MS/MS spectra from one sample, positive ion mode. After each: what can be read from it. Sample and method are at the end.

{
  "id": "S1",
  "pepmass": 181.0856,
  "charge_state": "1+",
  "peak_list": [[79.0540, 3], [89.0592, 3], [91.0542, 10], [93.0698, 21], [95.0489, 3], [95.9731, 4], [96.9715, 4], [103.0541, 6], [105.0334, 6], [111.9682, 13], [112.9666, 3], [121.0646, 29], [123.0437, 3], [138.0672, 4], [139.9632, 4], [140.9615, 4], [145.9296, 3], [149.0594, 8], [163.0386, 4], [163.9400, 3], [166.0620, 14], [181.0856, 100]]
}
Composition C10H13O3+; not identified further. It comes off at 6.2 min.
Annotated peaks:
  79.0540 C6H7+
  89.0592 C4H9O2+
  91.0542 C7H7+
  93.0698 C7H9+
  95.0489 C6H7O+
  103.0541 C8H7+
  105.0334 C7H5O+
  121.0646 C8H9O+
  123.0437 C7H7O2+
  138.0672 C8H10O2+•
  149.0594 C9H9O2+
  166.0620 C9H10O3+•
  181.0856 C10H13O3+ precursor

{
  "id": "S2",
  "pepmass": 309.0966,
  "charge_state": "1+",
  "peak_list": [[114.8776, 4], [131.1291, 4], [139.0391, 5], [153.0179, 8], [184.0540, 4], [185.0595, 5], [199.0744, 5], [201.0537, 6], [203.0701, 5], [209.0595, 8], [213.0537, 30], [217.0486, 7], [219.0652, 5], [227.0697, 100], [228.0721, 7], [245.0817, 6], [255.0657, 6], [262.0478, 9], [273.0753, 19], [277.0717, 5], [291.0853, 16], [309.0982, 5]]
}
Composition C15H17O7+; not identified further. It comes off at 5.9 min.
Annotated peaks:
  139.0391 C7H7O3+
  153.0179 C7H5O4+
  185.0595 C12H9O2+
  199.0744 C13H11O2+
  201.0537 C12H9O3+
  203.0701 C12H11O3+
  209.0595 C14H9O2+
  213.0537 C13H9O3+
  217.0486 C12H9O4+
  219.0652 C12H11O4+
  227.0697 C14H11O3+
  255.0657 C15H11O4+
  273.0753 C15H13O5+
  291.0853 C15H15O6+
  309.0982 C15H17O7+ precursor

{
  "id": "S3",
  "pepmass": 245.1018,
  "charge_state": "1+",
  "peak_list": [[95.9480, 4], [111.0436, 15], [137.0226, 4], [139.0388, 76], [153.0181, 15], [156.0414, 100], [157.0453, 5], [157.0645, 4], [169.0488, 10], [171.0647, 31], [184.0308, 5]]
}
C11H17O6+; most likely C11H16O6 as [M+H]+. No structure assigned. It comes off at 5.3 min.
Annotated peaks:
  111.0436 C6H7O2+
  139.0388 C7H7O3+
  156.0414 C7H8O4+•
  169.0488 C8H9O4+
  171.0647 C8H11O4+
Ranked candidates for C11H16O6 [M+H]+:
  3-(4-hydroxy-3,5-dimethoxyphenoxy)propane-1,2-diol, COc1cc(OCC(O)CO)cc(OC)c1O 15%
  COc1cc(O)cc(OC)c1OCC(O)CO (in silico) 3%
  not listed 82%

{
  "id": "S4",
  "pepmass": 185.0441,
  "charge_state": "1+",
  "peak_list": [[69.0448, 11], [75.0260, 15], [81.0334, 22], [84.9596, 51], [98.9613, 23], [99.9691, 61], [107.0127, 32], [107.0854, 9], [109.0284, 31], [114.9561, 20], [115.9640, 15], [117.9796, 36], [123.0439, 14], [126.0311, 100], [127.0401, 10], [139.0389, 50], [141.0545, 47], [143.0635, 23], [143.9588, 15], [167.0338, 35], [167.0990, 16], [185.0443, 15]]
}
C8H9O5+; most likely C8H8O5 as [M+H]+. No structure assigned. It comes off at 5.5 min.
Annotated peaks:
  81.0334 C5H5O+
  109.0284 C6H5O2+
  123.0439 C7H7O2+
  126.0311 C6H6O3+•
  139.0389 C7H7O3+
  141.0545 C7H9O3+
  167.0338 C8H7O4+
  185.0443 C8H9O5+ precursor

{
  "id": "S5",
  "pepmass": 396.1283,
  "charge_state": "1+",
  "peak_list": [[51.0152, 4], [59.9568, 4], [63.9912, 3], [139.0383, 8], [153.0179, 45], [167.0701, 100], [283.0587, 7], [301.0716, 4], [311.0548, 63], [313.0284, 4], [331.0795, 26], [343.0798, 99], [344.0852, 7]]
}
Best ion formula, uncertain: C18H22NO9+. It comes off at 6.2 min.
Annotated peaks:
  139.0383 C7H7O3+
  153.0179 C7H5O4+
  167.0701 C9H11O3+
  283.0587 C16H11O5+
  301.0716 C16H13O6+
  311.0548 C17H11O6+
  331.0795 C17H15O7+
  343.0798 C18H15O7+

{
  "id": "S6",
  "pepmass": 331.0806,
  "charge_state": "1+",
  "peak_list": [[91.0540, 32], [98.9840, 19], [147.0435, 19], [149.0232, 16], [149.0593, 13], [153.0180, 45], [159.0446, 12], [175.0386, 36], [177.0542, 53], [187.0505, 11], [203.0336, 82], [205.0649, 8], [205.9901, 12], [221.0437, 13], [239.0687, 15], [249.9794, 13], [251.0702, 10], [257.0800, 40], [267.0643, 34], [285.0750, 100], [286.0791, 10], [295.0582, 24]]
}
Composition C17H15O7+; not identified further. It comes off at 4.8 min.
Annotated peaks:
  91.0540 C7H7+
  147.0435 C9H7O2+
  149.0232 C8H5O3+
  149.0593 C9H9O2+
  153.0180 C7H5O4+
  159.0446 C10H7O2+
  175.0386 C10H7O3+
  177.0542 C10H9O3+
  203.0336 C11H7O4+
  205.0649 C15H9O+
  221.0437 C11H9O5+
  239.0687 C15H11O3+
  251.0702 C16H11O3+
  257.0800 C15H13O4+
  267.0643 C16H11O4+
  285.0750 C16H13O5+
  295.0582 C17H11O5+

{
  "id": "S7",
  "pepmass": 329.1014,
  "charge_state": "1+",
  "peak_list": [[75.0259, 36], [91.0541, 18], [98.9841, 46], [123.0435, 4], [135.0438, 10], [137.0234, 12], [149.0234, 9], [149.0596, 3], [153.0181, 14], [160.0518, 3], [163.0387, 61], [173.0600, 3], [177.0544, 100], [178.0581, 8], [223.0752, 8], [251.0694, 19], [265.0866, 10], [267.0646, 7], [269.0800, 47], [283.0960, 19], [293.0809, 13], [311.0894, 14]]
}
C18H17O6+; most likely C18H16O6 as [M+H]+. No structure assigned. It comes off at 5.9 min.
Annotated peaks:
  91.0541 C7H7+
  135.0438 C8H7O2+
  137.0234 C7H5O3+
  149.0234 C8H5O3+
  153.0181 C7H5O4+
  163.0387 C9H7O3+
  177.0544 C10H9O3+
  223.0752 C15H11O2+
  251.0694 C16H11O3+
  265.0866 C17H13O3+
  267.0646 C16H11O4+
  269.0800 C16H13O4+
  283.0960 C17H15O4+
  293.0809 C18H13O4+
  311.0894 C18H15O5+

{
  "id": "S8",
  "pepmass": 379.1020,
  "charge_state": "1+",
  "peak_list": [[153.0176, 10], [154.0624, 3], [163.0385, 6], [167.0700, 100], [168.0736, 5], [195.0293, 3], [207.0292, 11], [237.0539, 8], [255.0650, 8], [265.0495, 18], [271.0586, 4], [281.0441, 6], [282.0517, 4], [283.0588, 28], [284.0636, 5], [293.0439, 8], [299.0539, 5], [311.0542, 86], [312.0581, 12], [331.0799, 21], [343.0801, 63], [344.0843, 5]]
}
C18H19O9+; most likely C18H18O9 as [M+H]+. No structure assigned. It comes off at 6.2 min.
Annotated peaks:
  153.0176 C7H5O4+
  163.0385 C9H7O3+
  167.0700 C9H11O3+
  207.0292 C10H7O5+
  237.0539 C15H9O3+
  255.0650 C15H11O4+
  265.0495 C16H9O4+
  271.0586 C15H11O5+
  281.0441 C16H9O5+
  283.0588 C16H11O5+
  293.0439 C17H9O5+
  299.0539 C16H11O6+
  311.0542 C17H11O6+
  331.0799 C17H15O7+
  343.0801 C18H15O7+

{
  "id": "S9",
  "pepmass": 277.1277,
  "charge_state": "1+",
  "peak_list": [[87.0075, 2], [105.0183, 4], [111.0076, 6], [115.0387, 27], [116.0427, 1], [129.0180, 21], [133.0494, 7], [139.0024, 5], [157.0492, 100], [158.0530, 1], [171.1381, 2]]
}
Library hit: Triethyl citrate; C12H20O7; [M+H]+; CCOC(=O)CC(O)(CC(=O)OCC)C(=O)OCC. Belongs to Organic acids and derivatives > Carboxylic acids and derivatives. It comes off at 5.7 min.
Annotated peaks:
  87.0075 C3H3O3+
  105.0183 C3H5O4+
  111.0076 C5H3O3+
  115.0387 C5H7O3+
  129.0180 C5H5O4+
  133.0494 C5H9O4+
  157.0492 C7H9O4+

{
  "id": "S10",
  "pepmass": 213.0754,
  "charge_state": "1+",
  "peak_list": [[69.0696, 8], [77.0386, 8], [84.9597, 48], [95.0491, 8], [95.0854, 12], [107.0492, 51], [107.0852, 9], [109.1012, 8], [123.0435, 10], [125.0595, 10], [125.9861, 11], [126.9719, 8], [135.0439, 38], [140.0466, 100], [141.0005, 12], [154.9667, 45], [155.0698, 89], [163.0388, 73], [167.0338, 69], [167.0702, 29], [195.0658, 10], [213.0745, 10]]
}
C10H13O5+; most likely C10H12O5 as [M+H]+. No structure assigned. It comes off at 6.1 min.
Annotated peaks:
  69.0696 C5H9+
  77.0386 C6H5+
  95.0491 C6H7O+
  95.0854 C7H11+
  107.0492 C7H7O+
  107.0852 C8H11+
  123.0435 C7H7O2+
  125.0595 C7H9O2+
  135.0439 C8H7O2+
  140.0466 C7H8O3+•
  155.0698 C8H11O3+
  163.0388 C9H7O3+
  167.0338 C8H7O4+
  167.0702 C9H11O3+
  195.0658 C10H11O4+
  213.0745 C10H13O5+ precursor
Ranked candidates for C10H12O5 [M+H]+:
  Danielone, COc1cc(C(=O)CO)cc(OC)c1O 34%
  not listed 66%

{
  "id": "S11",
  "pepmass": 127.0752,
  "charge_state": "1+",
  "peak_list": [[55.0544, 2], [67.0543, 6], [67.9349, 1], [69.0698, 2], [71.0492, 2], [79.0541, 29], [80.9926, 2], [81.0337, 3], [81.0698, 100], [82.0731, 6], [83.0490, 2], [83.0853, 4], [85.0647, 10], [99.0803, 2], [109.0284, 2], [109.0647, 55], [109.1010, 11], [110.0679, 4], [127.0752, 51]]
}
Composition C7H11O2+; not identified further. It comes off at 5.4 min.
Annotated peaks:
  67.0543 C5H7+
  79.0541 C6H7+
  81.0698 C6H9+
  85.0647 C5H9O+
  109.0647 C7H9O+
  127.0752 C7H11O2+ precursor

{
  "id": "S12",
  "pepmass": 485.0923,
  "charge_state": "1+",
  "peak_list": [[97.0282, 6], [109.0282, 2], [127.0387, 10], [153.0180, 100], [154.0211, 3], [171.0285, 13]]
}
[3,4,5-trihydroxy-6-(3,4,5-trihydroxybenzoyl)oxyoxan-2-yl]methyl 3,4,5-trihydroxybenzoate, C20H20O14, [M+H]+, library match (level 2). SMILES O=C(OCC1OC(OC(=O)c2cc(O)c(O)c(O)c2)C(O)C(O)C1O)c1cc(O)c(O)c(O)c1 Regioisomers cannot be ruled out by MS2. Class: Phenylpropanoids and polyketides > Tannins. It comes off at 6.2 min.
Annotated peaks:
  97.0282 C5H5O2+
  109.0282 C6H5O2+
  127.0387 C6H7O3+
  153.0180 C7H5O4+
  171.0285 C7H7O5+

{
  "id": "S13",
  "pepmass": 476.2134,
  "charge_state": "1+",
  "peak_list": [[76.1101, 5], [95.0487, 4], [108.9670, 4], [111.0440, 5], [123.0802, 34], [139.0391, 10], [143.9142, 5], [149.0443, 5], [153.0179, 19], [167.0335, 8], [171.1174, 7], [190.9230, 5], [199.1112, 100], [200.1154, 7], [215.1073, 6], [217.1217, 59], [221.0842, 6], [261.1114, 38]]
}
C21H34NO11+; most likely C21H30O11 as [M+NH4]+. No structure assigned. It comes off at 4.9 min.
Annotated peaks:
  111.0440 C6H7O2+
  123.0802 C8H11O+
  139.0391 C7H7O3+
  149.0443 C5H9O5+
  153.0179 C7H5O4+
  167.0335 C8H7O4+
  171.1174 C13H15+
  199.1112 C14H15O+
  215.1073 C14H15O2+
  217.1217 C14H17O2+
  261.1114 C15H17O4+
Ranked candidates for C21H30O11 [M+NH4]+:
  CC(C=CC1(O)C2(C)CC(OC3OC(CO)C(O)C(O)C3O)CC1(C)C(=O)O2)=CC(=O)O 15%
  CC(C=CC1(O)C2(C)CC(OCC3OC(O)C(O)C(O)C3O)CC1(C)C(=O)O2)=CC(=O)O 10%
  CC1C(OC2OC(CO)C(O)C(O)C2O)CCC2(C)C(O)c3ccoc3C(O)(C(=O)O)C12 6%
  not listed 69%

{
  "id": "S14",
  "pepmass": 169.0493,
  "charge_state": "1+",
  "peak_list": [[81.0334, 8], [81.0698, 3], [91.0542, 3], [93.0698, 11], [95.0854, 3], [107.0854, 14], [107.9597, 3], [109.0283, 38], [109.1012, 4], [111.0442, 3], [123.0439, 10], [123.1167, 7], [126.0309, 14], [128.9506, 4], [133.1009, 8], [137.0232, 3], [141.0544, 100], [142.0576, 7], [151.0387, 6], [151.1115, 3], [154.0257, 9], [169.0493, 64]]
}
C8H9O4+; most likely C8H8O4 as [M+H]+. No structure assigned. It comes off at 4.8 min.
Annotated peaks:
  81.0334 C5H5O+
  109.0283 C6H5O2+
  123.0439 C7H7O2+
  126.0309 C6H6O3+•
  141.0544 C7H9O3+
  151.0387 C8H7O3+
  169.0493 C8H9O4+ precursor
Ranked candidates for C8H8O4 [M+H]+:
  2,6-Dimethoxyquinone, COC1=CC(=O)C=C(OC)C1=O 16%
  2,5-Dimethoxy-1,4-benzoquinone, COC1=CC(=O)C(OC)=CC1=O 10%
  4,5-dimethoxycyclohexa-3,5-diene-1,2-dione, COC1=CC(=O)C(=O)C=C1OC 4%
  3,5-dimethoxycyclohexa-3,5-diene-1,2-dione, COC1=CC(=O)C(=O)C(OC)=C1 4%
  not listed 66%

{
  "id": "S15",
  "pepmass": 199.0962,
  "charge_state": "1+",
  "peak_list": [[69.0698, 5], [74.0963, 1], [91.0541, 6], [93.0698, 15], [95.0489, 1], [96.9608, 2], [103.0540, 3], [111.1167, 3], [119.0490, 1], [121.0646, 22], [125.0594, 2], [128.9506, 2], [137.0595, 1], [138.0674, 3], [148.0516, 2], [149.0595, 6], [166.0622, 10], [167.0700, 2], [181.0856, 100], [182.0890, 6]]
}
C10H15O4+; most likely C10H14O4 as [M+H]+. No structure assigned. Class: Phenols. It comes off at 6.2 min.
Annotated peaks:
  69.0698 C5H9+
  91.0541 C7H7+
  93.0698 C7H9+
  121.0646 C8H9O+
  149.0595 C9H9O2+
  166.0622 C9H10O3+•
  181.0856 C10H13O3+

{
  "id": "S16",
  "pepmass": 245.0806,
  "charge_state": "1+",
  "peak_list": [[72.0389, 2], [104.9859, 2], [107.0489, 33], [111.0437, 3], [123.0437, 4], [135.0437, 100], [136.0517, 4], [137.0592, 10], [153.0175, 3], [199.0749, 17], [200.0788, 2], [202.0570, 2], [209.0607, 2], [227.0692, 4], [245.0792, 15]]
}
[M+H]+, C14H12O4, Oc1cc(O)cc(C=Cc2ccc(O)c(O)c2)c1, piceatannol [level 2]. Compound class: Phenylpropanoids and polyketides / Stilbenes. It comes off at 6.2 min.
Annotated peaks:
  107.0489 C7H7O+
  111.0437 C6H7O2+
  123.0437 C7H7O2+
  135.0437 C8H7O2+
  137.0592 C8H9O2+
  199.0749 C13H11O2+
  227.0692 C14H11O3+
  245.0792 C14H13O4+ precursor

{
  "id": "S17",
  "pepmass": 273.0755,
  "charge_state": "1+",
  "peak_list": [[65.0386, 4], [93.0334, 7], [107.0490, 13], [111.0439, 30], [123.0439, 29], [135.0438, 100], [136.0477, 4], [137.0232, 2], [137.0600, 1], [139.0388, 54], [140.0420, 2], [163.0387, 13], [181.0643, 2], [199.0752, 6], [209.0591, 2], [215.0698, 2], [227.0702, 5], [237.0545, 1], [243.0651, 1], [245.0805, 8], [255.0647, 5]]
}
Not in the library, but it fragments like Dihydrodaidzein (O=C1c2ccc(O)cc2OCC1c1ccc(O)cc1) offset by +15.9949 = +O. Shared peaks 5, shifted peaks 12. So [M+H]+ of C15H12O5. Probably an extra oxygen (hydroxylated or oxidized form); the site is not known. The scaffold is a hypothesis. It comes off at 6.4 min.
Annotated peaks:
  93.0334 C6H5O+
  107.0490 C7H7O+
  111.0439 C6H7O2+
  123.0439 C7H7O2+
  135.0438 C8H7O2+
  137.0232 C7H5O3+
  137.0600 C8H9O2+
  139.0388 C7H7O3+
  163.0387 C9H7O3+
  181.0643 C13H9O+
  199.0752 C13H11O2+
  209.0591 C14H9O2+
  215.0698 C13H11O3+
  227.0702 C14H11O3+
  243.0651 C14H11O4+
  245.0805 C14H13O4+
  255.0647 C15H11O4+

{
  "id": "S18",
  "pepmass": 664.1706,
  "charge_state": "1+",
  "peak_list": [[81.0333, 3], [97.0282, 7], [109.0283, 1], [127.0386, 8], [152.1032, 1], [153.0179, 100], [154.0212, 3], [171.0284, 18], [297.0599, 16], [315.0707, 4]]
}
C26H34NO19+; most likely C26H30O19 as [M+NH4]+. No structure assigned. It comes off at 5.2 min.
Annotated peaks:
  97.0282 C5H5O2+
  127.0386 C6H7O3+
  153.0179 C7H5O4+
  171.0284 C7H7O5+
  297.0599 C13H13O8+
  315.0707 C13H15O9+
Ranked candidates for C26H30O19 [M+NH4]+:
  O=C(OCC1OC(OC2(CO)OC(COC(=O)c3cc(O)c(O)c(O)c3)C(O)C2O)C(O)C(O)C1O)c1cc(O)c(O)c(O)c1 21%
  not listed 79%

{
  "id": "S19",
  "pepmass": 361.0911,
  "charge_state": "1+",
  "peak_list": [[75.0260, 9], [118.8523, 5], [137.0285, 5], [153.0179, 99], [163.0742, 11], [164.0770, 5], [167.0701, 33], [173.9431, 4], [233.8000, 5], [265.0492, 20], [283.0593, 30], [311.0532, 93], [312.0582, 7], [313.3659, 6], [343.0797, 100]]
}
C18H17O8+; most likely C18H16O8 as [M+H]+. No structure assigned. It comes off at 6.2 min.
Annotated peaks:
  153.0179 C7H5O4+
  163.0742 C10H11O2+
  167.0701 C9H11O3+
  265.0492 C16H9O4+
  283.0593 C16H11O5+
  311.0532 C17H11O6+
  343.0797 C18H15O7+

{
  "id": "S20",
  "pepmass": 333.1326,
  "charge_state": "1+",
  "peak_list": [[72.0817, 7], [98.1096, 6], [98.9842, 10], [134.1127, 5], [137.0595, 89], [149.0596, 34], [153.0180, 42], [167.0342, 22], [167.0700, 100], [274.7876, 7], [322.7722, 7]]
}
Composition C18H21O6+; not identified further. It comes off at 5.6 min.
Annotated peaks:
  137.0595 C8H9O2+
  149.0596 C9H9O2+
  153.0180 C7H5O4+
  167.0342 C8H7O4+
  167.0700 C9H11O3+

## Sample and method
Listed for the study as a whole: Aspergillaceae sp., Meruliaceae sp.
Acquired on: Q Exactive Plus
Study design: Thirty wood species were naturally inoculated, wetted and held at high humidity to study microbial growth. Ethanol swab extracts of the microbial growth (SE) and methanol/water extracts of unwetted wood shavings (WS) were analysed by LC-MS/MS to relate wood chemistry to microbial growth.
Sample: extract: 50/50 methanol/water; material: unwetted wood shavings
Title: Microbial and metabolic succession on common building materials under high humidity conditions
